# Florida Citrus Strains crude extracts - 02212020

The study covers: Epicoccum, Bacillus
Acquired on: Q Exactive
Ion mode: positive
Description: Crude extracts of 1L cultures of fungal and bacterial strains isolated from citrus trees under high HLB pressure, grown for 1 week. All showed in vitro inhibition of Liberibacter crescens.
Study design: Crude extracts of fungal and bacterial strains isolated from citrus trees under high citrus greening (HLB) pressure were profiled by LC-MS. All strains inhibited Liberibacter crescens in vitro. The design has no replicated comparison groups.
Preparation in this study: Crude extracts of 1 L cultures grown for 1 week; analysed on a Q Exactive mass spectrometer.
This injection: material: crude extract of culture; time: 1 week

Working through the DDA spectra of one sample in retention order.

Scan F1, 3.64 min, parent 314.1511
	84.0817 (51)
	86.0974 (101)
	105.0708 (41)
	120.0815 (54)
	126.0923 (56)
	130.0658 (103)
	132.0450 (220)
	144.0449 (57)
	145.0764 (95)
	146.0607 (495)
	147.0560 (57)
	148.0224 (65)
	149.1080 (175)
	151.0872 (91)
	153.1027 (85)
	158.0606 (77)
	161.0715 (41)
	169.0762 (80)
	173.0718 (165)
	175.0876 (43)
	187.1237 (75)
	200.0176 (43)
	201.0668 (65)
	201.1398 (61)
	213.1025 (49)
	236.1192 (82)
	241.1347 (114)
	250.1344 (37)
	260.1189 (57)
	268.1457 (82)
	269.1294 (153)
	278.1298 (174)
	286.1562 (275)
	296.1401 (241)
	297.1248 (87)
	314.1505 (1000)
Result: The ion is C17H20N3O3+. (p = 1.00).
Annotated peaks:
- m/z 314.1505 C17H20N3O3+ precursor
- m/z 297.1248 C17H17N2O3+ (loss of NH3)
- m/z 296.1401 C17H18N3O2+ (loss of H2O)
- m/z 286.1562 C16H20N3O2+ (loss of CO)
- m/z 278.1298 C17H16N3O+ (loss of 2 H2O)
- m/z 269.1294 C16H17N2O2+ (loss of CH3NO)
- m/z 268.1457 C16H18N3O+ (loss of CH2O2)
- m/z 260.1189 C17H14N3+ (loss of 3 H2O)
- m/z 250.1344 C16H16N3+ (loss of CH2O2 + H2O)
- m/z 241.1347 C15H17N2O+ (loss of C2H3NO2)
- m/z 236.1192 C15H14N3+ (loss of C2H6O3)
- m/z 213.1025 C13H13N2O+ (loss of C4H7NO2)
- m/z 201.1398 C13H17N2+ (loss of C4H3NO3)
- m/z 201.0668 C11H9N2O2+ (loss of C6H11NO)
- m/z 187.1237 C12H15N2+ (loss of C5H5NO3)
- m/z 175.0876 C10H11N2O+ (loss of C7H9NO2)
- m/z 173.0718 C10H9N2O+ (loss of C7H11NO2)
- m/z 169.0762 C11H9N2+ (loss of C6H11NO3)
- m/z 161.0715 C9H9N2O+ (loss of C8H11NO2)
- m/z 158.0606 C10H8NO+ (loss of C7H12N2O2)
- m/z 153.1027 C8H13N2O+ (loss of C9H7NO2)
- m/z 151.0872 C8H11N2O+ (loss of C9H9NO2)
- m/z 149.1080 C9H13N2+ (loss of C8H7NO3)
- m/z 147.0560 C8H7N2O+ (loss of C9H13NO2)
- m/z 146.0607 C9H8NO+ (loss of C8H12N2O2)
- m/z 145.0764 C9H9N2+ (loss of C8H11NO3)
- m/z 144.0449 C9H6NO+ (loss of C8H14N2O2)
- m/z 132.0450 C8H6NO+ (loss of C9H14N2O2)
- m/z 130.0658 C9H8N+ (loss of C8H12N2O3)
- m/z 126.0923 C7H12NO+ (loss of C10H8N2O2)
- m/z 120.0815 C8H10N+ (loss of C9H10N2O3)
- m/z 105.0708 C8H9+
- m/z 86.0974 C5H12N+
- m/z 84.0817 C5H10N+

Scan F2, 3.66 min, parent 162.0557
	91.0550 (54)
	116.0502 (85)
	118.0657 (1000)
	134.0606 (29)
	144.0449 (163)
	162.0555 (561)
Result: Putatively Indole-3-carboxylic acid (C9H7NO2, [M+H]+): c1cccc2c(C(=O)O)c[nH]c12. Belongs to Organoheterocyclic compounds / Indoles and derivatives.
Annotated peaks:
- m/z 162.0555 C9H8NO2+ precursor
- m/z 144.0449 C9H6NO+ (loss of H2O)
- m/z 134.0606 C8H8NO+ (loss of CO)
- m/z 118.0657 C8H8N+ (loss of CO2)
- m/z 116.0502 C8H6N+ (loss of CH2O2)
- m/z 91.0550 C7H7+ (loss of C2HNO2)

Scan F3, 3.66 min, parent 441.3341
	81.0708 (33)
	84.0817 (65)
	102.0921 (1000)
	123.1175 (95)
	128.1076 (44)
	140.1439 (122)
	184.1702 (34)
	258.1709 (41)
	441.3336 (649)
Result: Ion C24H45N2O5+, likely [M+H]+ of C24H44N2O5; structure open. Likely class: Piperidines. (p = 0.90).
Annotated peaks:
- m/z 441.3336 C24H45N2O5+ precursor
- m/z 258.1709 C13H24NO4+ (loss of C11H21NO)
- m/z 140.1439 C9H18N+
- m/z 128.1076 C7H14NO+
- m/z 123.1175 C9H15+
- m/z 102.0921 C5H12NO+
- m/z 84.0817 C5H10N+
Possible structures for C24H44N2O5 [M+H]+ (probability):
- CC1(C)CC(OC(=O)CCC(=O)OC2CC(C)(C)N(CCO)C(C)(C)C2)CC(C)(C)N1 (in silico), p=0.16
- something else, p=0.84

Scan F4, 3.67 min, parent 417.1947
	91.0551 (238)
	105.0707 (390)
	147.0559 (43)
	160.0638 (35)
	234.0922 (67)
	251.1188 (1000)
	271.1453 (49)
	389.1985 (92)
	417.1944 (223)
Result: The ion is C24H25N4O3+. (p = 0.94).
Annotated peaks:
- m/z 417.1944 C24H25N4O3+ precursor
- m/z 389.1985 C23H25N4O2+ (loss of CO)
- m/z 271.1453 C16H19N2O2+ (loss of C8H6N2O)
- m/z 251.1188 C16H15N2O+ (loss of C8H10N2O2)
- m/z 234.0922 C16H12NO+ (loss of C8H13N3O2)
- m/z 147.0559 C8H7N2O+
- m/z 105.0707 C8H9+
- m/z 91.0551 C7H7+

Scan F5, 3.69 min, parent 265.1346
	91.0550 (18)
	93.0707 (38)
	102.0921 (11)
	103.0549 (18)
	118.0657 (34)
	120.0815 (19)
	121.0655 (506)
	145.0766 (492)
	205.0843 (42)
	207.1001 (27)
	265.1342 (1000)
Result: Ion C17H17N2O+, likely [M+H]+ of C17H16N2O; structure open. (p = 0.90).
Annotated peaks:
- m/z 265.1342 C17H17N2O+ precursor
- m/z 145.0766 C9H9N2+ (loss of C8H8O)
- m/z 121.0655 C8H9O+ (loss of C9H8N2)
- m/z 118.0657 C8H8N+ (loss of C9H9NO)
- m/z 93.0707 C7H9+ (loss of C10H8N2O)
Possible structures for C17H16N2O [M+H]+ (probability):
- Oc1ccc(CCN=Cc2c[nH]c3ccccc23)cc1 (in silico), p=0.13
- something else, p=0.87

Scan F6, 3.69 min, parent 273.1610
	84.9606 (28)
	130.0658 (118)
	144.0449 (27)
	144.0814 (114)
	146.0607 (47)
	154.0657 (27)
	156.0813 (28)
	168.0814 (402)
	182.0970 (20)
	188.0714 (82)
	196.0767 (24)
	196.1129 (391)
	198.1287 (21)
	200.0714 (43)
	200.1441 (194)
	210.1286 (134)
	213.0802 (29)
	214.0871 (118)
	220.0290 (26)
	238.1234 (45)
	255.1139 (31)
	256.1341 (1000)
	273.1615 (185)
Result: Ion C16H21N2O2+, likely [M+H]+ of C16H20N2O2; structure open. (p = 0.91).
Annotated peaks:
- m/z 273.1615 C16H21N2O2+ precursor
- m/z 256.1341 C16H18NO2+ (loss of NH3)
- m/z 238.1234 C16H16NO+ (loss of H2O + NH3)
- m/z 214.0871 C13H12NO2+ (loss of C3H9N)
- m/z 210.1286 C15H16N+ (loss of CH5NO2)
- m/z 200.1441 C14H18N+ (loss of C2H3NO2)
- m/z 200.0714 C12H10NO2+ (loss of C4H11N)
- m/z 196.1129 C14H14N+ (loss of C2H7NO2)
- m/z 188.0714 C11H10NO2+ (loss of C5H11N)
- m/z 168.0814 C12H10N+ (loss of C4H11NO2)
- m/z 146.0607 C9H8NO+ (loss of C7H13NO)
- m/z 144.0814 C10H10N+ (loss of C6H11NO2)
- m/z 130.0658 C9H8N+ (loss of C7H13NO2)

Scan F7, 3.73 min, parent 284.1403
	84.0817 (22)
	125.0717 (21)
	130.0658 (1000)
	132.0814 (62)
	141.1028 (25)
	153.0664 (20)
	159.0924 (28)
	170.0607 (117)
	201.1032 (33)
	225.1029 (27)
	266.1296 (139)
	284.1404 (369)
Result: [M+H]+, C16H17N3O2, O=C1NC(Cc2c[nH]c3ccccc23)C(=O)N2CCCC12, cyclo(L-Trp-L-Pro) [level 2] Regioisomers cannot be ruled out by MS2. (Organic acids and derivatives > Carboxylic acids and derivatives).
Annotated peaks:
- m/z 284.1404 C16H18N3O2+ precursor
- m/z 170.0607 C11H8NO+ (loss of C5H10N2O)
- m/z 159.0924 C10H11N2+ tryptophan immonium
- m/z 153.0664 C7H9N2O2+ (*C1NC(=O)C2CCCN2C1=O)
- m/z 132.0814 C9H10N+ (*Cc1c[nH]c2ccccc12)
- m/z 130.0658 C9H8N+ indolylmethyl (quinolinium)
- m/z 125.0717 C6H9N2O+ (loss of C10H9NO)

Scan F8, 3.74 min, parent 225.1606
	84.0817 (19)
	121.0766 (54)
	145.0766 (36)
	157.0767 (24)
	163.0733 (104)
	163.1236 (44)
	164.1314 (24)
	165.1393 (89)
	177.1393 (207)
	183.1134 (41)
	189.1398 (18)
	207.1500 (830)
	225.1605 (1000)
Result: The ion is C12H21N2O2+. (p = 0.99).
Annotated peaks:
- m/z 225.1605 C12H21N2O2+ precursor
- m/z 207.1500 C12H19N2O+ (loss of H2O)
- m/z 183.1134 C9H15N2O2+ (loss of C3H6)
- m/z 177.1393 C11H17N2+ (loss of CH4O2)
- m/z 165.1393 C10H17N2+ (loss of C2H4O2)
- m/z 163.1236 C10H15N2+ (loss of C2H6O2)
- m/z 145.0766 C9H9N2+ (loss of C3H12O2)
- m/z 121.0766 C7H9N2+ (loss of C5H12O2)

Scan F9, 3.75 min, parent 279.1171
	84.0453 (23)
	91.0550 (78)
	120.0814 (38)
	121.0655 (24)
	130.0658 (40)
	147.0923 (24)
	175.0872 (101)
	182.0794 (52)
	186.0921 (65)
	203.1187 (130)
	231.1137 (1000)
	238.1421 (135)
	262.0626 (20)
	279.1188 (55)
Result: Ion C14H19N2O2S+, likely [M+H]+ of C14H18N2O2S; structure open. Likely class: Carboxylic acids and derivatives. (p = 0.98).
Annotated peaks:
- m/z 279.1188 C14H19N2O2S+ precursor
- m/z 231.1137 C13H15N2O2+ (loss of CH4S)
- m/z 203.1187 C12H15N2O+ (loss of C2H4OS)
- m/z 186.0921 C12H12NO+ (loss of C2H7NOS)
- m/z 175.0872 C10H11N2O+ (loss of C4H8OS)
- m/z 130.0658 C9H8N+ (loss of C5H11NO2S)
- m/z 91.0550 C7H7+ (loss of C7H12N2O2S)
Possible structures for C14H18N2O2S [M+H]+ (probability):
- 3-benzyl-6-(2-methylsulfanylethyl)piperazine-2,5-dione, CSCCC1NC(=O)C(Cc2ccccc2)NC1=O (in silico), p=0.21
- something else, p=0.79

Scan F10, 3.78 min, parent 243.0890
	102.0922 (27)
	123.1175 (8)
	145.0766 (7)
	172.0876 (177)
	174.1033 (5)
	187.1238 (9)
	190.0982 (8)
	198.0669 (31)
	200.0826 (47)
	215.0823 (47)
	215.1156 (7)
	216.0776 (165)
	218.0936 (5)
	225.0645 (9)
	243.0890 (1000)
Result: Neutral formula C12H10N4O2 ([M+H]+); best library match lumichrome, SMILES O=c1[nH]c(=O)c2nc3cc(C)c(C)cc3nc2[nH]1.
Annotated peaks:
- m/z 243.0890 C12H11N4O2+ precursor
- m/z 216.0776 C11H10N3O2+ (loss of HCN)
- m/z 200.0826 C11H10N3O+ (loss of HNCO)
- m/z 198.0669 C11H8N3O+ (loss of CH3NO)
- m/z 172.0876 C10H10N3+ (loss of C2HNO2)
- m/z 145.0766 C9H9N2+ (loss of C3H2N2O2)

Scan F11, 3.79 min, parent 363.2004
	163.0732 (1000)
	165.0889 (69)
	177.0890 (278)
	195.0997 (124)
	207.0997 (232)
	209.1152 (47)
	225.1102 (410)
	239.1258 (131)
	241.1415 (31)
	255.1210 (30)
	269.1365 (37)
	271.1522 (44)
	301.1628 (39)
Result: Ion C13H27N6O6+, likely [M+H]+ of C13H26N6O6; structure open. Likely class: Organonitrogen compounds. (p = 0.94).
Annotated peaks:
- m/z 271.1522 C10H19N6O3+ (loss of C3H8O3)
- m/z 239.1258 C8H19N2O6+ (loss of C5H8N4)
- m/z 225.1102 C7H17N2O6+ (loss of C6H10N4)
- m/z 209.1152 C7H17N2O5+ (loss of C6H10N4O)
- m/z 207.0997 C7H15N2O5+ (loss of C6H12N4O)
- m/z 195.0997 C7H11N6O+ (loss of C6H16O5)
- m/z 177.0890 C7H9N6+ (loss of C6H18O6)
- m/z 165.0889 C6H9N6+ (loss of C7H18O6)
- m/z 163.0732 C6H7N6+
Possible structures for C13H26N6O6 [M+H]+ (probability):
- COCN(CO)c1nc(N(CO)COC)nc(N(COC)COC)n1, p=0.47
- COCN(COC)c1nc(N(CO)CO)nc(N(COC)COC)n1, p=0.21
- COCN(CO)c1nc(N(COC)COC)nc(N(CO)C(C)O)n1, p=0.03
- something else, p=0.29

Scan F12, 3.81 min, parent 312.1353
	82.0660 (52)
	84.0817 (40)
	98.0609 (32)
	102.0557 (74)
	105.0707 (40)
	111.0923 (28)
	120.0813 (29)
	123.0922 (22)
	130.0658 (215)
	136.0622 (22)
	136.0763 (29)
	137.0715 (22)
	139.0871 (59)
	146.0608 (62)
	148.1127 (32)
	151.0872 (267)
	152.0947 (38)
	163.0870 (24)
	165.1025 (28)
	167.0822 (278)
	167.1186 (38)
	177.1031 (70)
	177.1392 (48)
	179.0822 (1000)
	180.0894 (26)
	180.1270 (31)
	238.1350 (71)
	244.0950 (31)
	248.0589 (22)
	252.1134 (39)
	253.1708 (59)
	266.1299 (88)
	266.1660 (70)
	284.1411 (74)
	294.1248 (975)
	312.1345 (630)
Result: Ion C17H18N3O3+, likely [M+H]+ of C17H17N3O3; structure open. (p = 0.91).
Annotated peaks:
- m/z 312.1345 C17H18N3O3+ precursor
- m/z 294.1248 C17H16N3O2+ (loss of H2O)
- m/z 284.1411 C16H18N3O2+ (loss of CO)
- m/z 266.1299 C16H16N3O+ (loss of CH2O2)
- m/z 238.1350 C15H16N3+ (loss of C2H2O3)
- m/z 179.0822 C9H11N2O2+ (loss of C8H7NO)
- m/z 177.1031 C10H13N2O+ (loss of C7H5NO2)
- m/z 167.0822 C8H11N2O2+ (loss of C9H7NO)
- m/z 151.0872 C8H11N2O+ (loss of C9H7NO2)
- m/z 146.0608 C9H8NO+ (loss of C8H10N2O2)
- m/z 139.0871 C7H11N2O+ (loss of C10H7NO2)
- m/z 130.0658 C9H8N+ (loss of C8H10N2O3)
- m/z 105.0707 C8H9+
- m/z 102.0557 C4H8NO2+
- m/z 84.0817 C5H10N+
- m/z 82.0660 C5H8N+
